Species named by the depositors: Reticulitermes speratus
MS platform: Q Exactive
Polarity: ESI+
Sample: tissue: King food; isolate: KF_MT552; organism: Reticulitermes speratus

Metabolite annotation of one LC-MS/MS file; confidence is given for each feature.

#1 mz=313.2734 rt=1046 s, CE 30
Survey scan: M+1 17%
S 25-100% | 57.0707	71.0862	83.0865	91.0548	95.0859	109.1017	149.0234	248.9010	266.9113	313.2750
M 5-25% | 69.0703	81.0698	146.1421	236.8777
Composition C19H37O3+; not identified further. (p = 0.99)

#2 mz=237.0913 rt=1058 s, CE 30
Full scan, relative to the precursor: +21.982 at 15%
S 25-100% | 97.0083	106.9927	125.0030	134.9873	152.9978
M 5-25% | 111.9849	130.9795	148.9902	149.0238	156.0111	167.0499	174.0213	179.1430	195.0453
Unknown.

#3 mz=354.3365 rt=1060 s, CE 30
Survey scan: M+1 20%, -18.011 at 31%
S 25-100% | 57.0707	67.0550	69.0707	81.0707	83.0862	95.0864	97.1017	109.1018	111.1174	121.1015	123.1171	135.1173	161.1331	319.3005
Main product ions: 109.1018 C8H13+, 97.1017 C7H13+. Composition C22H44NO2+; not identified further. (p = 1.00)

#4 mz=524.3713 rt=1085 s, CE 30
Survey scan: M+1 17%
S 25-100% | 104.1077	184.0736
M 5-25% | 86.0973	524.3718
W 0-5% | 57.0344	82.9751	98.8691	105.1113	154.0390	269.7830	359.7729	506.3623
Fragments: 506.3623 C26H53NO6P+, 184.0736 C5H15NO4P+, 104.1077 C5H14NO+, 86.0973 C5H12N+. Lipid: LPC 18:0 (C26H54NO7P, [M+H]+). The spectrum gives chain length, not branching or attachment site.

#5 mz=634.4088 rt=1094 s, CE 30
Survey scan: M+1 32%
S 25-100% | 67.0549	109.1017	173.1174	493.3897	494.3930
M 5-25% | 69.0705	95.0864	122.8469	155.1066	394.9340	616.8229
Main product ions: 493.3897 C30H53O5+, 109.1017 C8H13+. Composition C32H61NO9P+; not identified further. Class: Glycerophospholipids. (p = 0.99)

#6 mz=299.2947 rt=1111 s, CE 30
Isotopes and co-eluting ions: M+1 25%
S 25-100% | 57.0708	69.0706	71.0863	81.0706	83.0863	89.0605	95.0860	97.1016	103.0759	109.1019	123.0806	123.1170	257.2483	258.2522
Ion C19H39O2+, likely [M+H]+ of C19H38O2; structure open. Class: Fatty Acyls. (p = 0.92)

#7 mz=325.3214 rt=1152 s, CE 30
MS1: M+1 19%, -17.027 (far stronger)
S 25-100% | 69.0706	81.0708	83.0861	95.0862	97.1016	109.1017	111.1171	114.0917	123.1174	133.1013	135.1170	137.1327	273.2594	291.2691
Composition C20H41N2O+; not identified further. This ion alone may not settle the call. (p = 0.97)

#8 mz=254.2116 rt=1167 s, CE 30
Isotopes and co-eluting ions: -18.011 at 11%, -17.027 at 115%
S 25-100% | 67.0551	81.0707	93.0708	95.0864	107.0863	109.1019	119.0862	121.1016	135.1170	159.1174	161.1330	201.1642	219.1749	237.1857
Ion C15H28NO2+, likely [M+NH4]+ of C15H24O2; structure open. (p = 0.96)

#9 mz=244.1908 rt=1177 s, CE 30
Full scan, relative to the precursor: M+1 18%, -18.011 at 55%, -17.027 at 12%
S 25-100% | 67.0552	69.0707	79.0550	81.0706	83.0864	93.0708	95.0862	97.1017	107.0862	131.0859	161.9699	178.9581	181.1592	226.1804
Composition C13H26NO3+; not identified further. (p = 0.95)

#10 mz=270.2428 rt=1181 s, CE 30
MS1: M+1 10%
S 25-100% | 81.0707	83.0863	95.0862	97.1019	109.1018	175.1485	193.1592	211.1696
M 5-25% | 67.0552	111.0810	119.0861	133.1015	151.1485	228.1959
Main product ions: 193.1592 C13H21O+, 175.1485 C13H19+, 109.1018 C8H13+, 97.1019 C7H13+, 95.0862 C7H11+, 83.0863 C6H11+. Composition C16H32NO2+; not identified further. (p = 0.90)

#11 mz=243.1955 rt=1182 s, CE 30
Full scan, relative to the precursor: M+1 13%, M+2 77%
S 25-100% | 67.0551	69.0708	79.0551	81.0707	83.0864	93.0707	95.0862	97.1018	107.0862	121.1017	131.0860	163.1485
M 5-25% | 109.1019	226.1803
Assigned ions: 107.0862 C8H11+, 95.0862 C7H11+, 81.0707 C6H9+. Composition C14H27O3+; not identified further. (p = 0.99)

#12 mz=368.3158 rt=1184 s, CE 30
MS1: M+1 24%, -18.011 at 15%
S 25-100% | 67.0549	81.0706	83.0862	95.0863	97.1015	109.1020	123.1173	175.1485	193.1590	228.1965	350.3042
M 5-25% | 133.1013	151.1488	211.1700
Composition C22H42NO3+; not identified further. (p = 0.98)

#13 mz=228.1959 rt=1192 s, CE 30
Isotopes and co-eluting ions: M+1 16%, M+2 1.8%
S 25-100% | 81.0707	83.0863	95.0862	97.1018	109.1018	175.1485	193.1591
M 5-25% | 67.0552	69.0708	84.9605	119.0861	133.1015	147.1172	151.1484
Composition C13H26NO2+; not identified further. Class: Fatty Acyls. (p = 1.00)

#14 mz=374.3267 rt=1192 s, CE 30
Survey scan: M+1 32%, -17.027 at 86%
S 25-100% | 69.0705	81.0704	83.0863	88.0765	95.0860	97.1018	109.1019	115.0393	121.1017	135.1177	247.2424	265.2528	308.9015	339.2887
Fragment formulas: 265.2528 C18H33O+, 109.1019 C8H13+, 83.0863 C6H11+. Composition C21H44NO4+; not identified further. (p = 1.00)

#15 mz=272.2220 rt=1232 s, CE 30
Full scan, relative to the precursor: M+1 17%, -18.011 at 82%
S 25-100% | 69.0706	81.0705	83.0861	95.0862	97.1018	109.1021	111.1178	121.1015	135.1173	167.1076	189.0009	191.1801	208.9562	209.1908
Composition C15H30NO3+; not identified further. (p = 0.99)

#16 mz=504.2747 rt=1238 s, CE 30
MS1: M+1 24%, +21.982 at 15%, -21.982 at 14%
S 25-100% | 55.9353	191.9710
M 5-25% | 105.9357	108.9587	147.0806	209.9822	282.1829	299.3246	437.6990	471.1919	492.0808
Not annotated.

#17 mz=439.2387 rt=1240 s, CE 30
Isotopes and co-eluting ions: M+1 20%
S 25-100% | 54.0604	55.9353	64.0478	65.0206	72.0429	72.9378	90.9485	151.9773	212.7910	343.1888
Unassigned.

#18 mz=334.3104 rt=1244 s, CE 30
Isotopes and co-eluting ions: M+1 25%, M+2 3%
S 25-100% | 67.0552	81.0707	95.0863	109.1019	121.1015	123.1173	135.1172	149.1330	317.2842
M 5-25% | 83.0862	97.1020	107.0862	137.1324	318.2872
Main product ions: 109.1019 C8H13+, 95.0863 C7H11+, 81.0707 C6H9+. Composition C22H40NO+; not identified further. Class: Fatty Acyls. (p = 1.00)

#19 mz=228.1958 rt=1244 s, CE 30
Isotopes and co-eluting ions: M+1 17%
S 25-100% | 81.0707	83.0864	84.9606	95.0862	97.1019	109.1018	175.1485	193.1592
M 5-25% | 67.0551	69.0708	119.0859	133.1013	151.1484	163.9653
Composition C13H26NO2+; not identified further. Class: Fatty Acyls. (p = 1.00)

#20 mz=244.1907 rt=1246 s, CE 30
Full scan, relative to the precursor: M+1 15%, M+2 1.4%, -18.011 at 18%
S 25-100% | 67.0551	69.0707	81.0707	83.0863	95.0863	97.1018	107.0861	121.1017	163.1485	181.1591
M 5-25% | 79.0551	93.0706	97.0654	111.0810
Peaks explained: 181.1591 C12H21O+, 163.1485 C12H19+. Ion C13H26NO3+, likely [M+H]+ of C13H25NO3; structure open. Class: Fatty Acyls. (p = 0.91).
Possible structures for C13H25NO3 [M+H]+ (probability): 13-amino-13-oxotridecanoic acid, NC(=O)CCCCCCCCCCCC(=O)O (in silico) (0.13); other (0.87)

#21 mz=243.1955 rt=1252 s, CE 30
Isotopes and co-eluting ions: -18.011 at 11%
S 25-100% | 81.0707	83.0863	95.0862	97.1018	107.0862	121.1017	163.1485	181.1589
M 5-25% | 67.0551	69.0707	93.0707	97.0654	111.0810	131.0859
Composition C14H27O3+; not identified further. (p = 0.99)

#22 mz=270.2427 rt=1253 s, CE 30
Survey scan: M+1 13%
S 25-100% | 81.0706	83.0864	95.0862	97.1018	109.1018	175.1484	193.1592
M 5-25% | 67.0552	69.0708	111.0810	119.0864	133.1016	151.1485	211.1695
Composition C16H32NO2+; not identified further. (p = 0.90)

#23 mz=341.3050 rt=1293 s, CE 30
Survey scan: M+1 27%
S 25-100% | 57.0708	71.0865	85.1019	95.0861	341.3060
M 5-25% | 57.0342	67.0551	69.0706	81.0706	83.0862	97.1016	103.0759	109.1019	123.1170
Main product ions: 109.1019 C8H13+, 95.0861 C7H11+, 85.1019 C6H13+, 83.0862 C6H11+, 71.0865 C5H11+, 57.0708 C4H9+. [M+H-H2O]+ of MG 18:0, C21H42O4. (p = 0.90)

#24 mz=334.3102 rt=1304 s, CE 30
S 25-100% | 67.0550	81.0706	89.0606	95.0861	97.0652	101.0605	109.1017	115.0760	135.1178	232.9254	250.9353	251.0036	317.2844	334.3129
Composition C22H40NO+; not identified further. (p = 0.95)

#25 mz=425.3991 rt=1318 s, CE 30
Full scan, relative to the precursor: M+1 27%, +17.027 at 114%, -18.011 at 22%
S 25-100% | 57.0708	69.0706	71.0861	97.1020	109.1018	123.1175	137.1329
Assigned ions: 123.1175 C9H15+, 109.1018 C8H13+, 71.0861 C5H11+, 69.0706 C5H9+. Composition C27H53O3+; not identified further. (p = 0.98)

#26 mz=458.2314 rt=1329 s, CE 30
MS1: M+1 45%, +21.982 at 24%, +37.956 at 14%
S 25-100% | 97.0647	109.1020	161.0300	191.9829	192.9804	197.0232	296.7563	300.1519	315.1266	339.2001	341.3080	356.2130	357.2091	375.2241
Unknown.

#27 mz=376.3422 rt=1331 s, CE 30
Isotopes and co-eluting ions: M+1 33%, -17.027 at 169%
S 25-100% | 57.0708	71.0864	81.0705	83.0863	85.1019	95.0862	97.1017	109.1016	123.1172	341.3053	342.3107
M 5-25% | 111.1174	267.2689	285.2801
[M+NH4]+ of MG 18:0, C21H42O4. (p = 0.95)

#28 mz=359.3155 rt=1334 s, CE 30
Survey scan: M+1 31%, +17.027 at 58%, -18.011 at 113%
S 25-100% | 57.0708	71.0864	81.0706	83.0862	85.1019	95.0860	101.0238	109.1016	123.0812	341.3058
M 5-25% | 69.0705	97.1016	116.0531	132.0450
Main product ions: 341.3058 C21H41O3+, 95.0860 C7H11+, 85.1019 C6H13+, 83.0862 C6H11+, 71.0864 C5H11+, 57.0708 C4H9+. Ion C21H43O4+, likely [M+H]+ of C21H42O4; structure open. Class: Glycerolipids. (p = 0.95)

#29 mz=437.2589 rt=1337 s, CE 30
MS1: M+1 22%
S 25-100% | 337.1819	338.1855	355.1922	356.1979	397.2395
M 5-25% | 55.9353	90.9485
Unassigned.

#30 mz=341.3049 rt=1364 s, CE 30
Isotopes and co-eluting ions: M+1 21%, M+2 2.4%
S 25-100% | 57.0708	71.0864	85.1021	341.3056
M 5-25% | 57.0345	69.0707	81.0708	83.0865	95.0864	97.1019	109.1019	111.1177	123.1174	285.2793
Main product ions: 71.0864 C5H11+, 57.0708 C4H9+. [M+H-H2O]+ of MG 18:0, C21H42O4. (p = 0.91)

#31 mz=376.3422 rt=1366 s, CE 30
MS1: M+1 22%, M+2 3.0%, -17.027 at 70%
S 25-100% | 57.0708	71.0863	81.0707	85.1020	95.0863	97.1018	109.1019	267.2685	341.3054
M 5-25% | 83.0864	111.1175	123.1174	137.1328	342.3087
[M+NH4]+ of MG 18:0, C21H42O4. (p = 0.96)

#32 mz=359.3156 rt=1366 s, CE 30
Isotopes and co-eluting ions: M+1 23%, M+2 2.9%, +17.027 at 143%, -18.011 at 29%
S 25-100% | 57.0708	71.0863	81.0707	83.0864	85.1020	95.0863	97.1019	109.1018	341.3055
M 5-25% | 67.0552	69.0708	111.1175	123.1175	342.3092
Ion C21H43O4+, likely [M+H]+ of C21H42O4; structure open. Class: Glycerolipids. (p = 0.98)

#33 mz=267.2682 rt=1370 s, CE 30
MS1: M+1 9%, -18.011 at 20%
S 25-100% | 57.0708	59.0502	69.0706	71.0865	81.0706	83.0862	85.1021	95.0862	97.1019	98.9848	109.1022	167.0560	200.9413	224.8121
Fragments: 95.0862 C7H11+, 81.0706 C6H9+, 59.0502 C3H7O+. Composition C18H35O+; not identified further. (p = 0.98)
